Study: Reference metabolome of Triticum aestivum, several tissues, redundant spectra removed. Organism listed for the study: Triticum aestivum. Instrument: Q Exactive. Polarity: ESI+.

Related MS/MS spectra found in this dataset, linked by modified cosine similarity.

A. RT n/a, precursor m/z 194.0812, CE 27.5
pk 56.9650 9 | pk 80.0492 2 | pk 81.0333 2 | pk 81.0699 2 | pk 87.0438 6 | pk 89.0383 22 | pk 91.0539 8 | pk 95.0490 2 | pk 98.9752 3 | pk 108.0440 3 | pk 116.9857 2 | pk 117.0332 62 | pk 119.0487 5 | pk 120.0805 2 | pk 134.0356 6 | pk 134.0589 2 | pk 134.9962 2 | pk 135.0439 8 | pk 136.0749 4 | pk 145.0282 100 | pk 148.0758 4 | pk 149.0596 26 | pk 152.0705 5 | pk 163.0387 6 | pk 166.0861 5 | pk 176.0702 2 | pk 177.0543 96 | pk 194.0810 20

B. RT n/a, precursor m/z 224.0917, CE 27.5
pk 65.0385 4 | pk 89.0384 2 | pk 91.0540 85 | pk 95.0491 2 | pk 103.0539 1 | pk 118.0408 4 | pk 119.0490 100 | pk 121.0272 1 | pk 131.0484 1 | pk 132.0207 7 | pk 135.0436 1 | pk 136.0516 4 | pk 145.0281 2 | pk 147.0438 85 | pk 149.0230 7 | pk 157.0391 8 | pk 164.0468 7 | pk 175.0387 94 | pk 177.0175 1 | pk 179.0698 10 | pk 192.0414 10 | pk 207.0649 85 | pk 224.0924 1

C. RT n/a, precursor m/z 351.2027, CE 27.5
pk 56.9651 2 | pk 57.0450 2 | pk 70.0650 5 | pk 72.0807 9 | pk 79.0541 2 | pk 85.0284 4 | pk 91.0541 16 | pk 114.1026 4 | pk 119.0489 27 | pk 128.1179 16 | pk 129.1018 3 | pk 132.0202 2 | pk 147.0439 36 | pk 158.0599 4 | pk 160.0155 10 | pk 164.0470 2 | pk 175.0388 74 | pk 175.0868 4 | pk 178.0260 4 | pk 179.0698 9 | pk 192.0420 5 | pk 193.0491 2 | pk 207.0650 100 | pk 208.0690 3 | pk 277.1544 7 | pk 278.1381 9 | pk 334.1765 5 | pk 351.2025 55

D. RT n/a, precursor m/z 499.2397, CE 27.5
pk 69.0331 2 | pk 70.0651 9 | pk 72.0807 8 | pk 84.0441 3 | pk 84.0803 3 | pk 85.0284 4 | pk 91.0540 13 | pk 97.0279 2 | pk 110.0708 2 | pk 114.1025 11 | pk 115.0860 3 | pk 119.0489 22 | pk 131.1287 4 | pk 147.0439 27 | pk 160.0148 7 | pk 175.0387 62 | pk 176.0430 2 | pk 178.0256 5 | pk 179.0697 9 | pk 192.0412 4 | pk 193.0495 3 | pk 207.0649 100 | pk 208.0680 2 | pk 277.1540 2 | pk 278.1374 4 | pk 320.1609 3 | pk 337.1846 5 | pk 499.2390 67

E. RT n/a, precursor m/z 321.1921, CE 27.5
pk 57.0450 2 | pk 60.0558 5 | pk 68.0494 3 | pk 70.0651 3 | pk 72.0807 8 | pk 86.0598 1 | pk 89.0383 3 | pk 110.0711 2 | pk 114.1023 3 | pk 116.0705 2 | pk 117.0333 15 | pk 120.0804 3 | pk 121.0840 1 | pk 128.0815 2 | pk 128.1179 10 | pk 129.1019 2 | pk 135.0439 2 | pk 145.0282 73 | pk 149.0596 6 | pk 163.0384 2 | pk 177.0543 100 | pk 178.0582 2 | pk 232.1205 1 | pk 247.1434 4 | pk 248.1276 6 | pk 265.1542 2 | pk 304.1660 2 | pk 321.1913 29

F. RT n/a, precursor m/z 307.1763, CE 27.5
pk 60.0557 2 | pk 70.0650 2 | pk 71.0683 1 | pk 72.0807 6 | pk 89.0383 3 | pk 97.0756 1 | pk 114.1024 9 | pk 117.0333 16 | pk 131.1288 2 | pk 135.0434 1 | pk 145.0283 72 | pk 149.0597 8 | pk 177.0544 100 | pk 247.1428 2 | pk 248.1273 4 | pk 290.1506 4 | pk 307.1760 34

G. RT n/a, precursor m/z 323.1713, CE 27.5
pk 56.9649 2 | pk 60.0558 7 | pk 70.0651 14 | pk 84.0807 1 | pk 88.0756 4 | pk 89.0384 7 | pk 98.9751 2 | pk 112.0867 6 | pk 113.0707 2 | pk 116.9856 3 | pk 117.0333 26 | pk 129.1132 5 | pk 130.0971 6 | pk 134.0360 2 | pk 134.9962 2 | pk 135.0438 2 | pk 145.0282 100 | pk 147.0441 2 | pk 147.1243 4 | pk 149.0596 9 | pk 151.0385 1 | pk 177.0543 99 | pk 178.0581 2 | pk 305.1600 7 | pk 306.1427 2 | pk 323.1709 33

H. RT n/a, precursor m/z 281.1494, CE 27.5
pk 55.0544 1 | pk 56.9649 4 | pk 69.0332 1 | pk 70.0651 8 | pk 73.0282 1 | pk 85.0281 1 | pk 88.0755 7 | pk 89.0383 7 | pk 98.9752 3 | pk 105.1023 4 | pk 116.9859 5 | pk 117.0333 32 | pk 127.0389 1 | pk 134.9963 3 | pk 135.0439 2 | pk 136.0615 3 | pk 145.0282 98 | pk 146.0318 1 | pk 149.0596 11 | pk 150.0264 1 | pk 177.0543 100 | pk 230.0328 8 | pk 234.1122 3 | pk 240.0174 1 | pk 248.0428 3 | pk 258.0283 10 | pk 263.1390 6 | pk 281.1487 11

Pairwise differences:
A to B: +30.0105, +CH2O
B to C: +127.1110, +C6H13N3
B to D: +275.1480, +C11H21N3O5
E to C: +30.0106, +CH2O
F to E: +14.0158, +CH2
F to G: +15.9950, +O
H to G: +42.0219, +CH2N2

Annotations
A: Fragments: 177.0543 C10H9O3+, 149.0596 C9H9O2+, 145.0282 C9H5O2+, 117.0332 C8H5O+. [M+H]+, C10H11NO3, COc1cc(C=CC(N)=O)ccc1O, Ferulamide [level 2]
B: The ion is C11H14NO4+.
C: Likely formula C17H26N4O4 ([M+H]+, ion C17H27N4O4+). Likely class: Cinnamic acids and derivatives.
D: Likely formula C22H34N4O9 ([M+H]+, ion C22H35N4O9+).
E: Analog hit: Feruloyl agmatine | COc1cc(C=CC(=O)NCCCCN=C(N)N)ccc1O | [M+H]+ | delta +14.0157 | +CH2. That gives C16H24N4O3 ([M+H]+). The link is tentative.
F: Losses: C10H8O3 (a feruloyl unit) to 131.1288. Characteristic ions: 177.0544 feruloyl acylium. [M+H]+ of Feruloyl agmatine (C15H22N4O3); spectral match. COc1cc(C=CC(=O)NCCCCN=C(N)N)ccc1O
G: Assigned ions: 177.0543 C10H9O3+, 145.0282 C9H5O2+, 117.0333 C8H5O+. Likely formula C15H22N4O4 ([M+H]+, ion C15H23N4O4+).
H: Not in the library, but it fragments like N-(4-acetamidobutyl)-3-(4-hydroxy-3-methoxyphenyl)prop-2-enamide (COc1cc(C=CC(=O)NCCCCNC(C)=O)ccc1O) offset by -26.0157 = -C2H2. That gives C14H20N2O4 ([M+H]+). The formula is firmer than the structure.
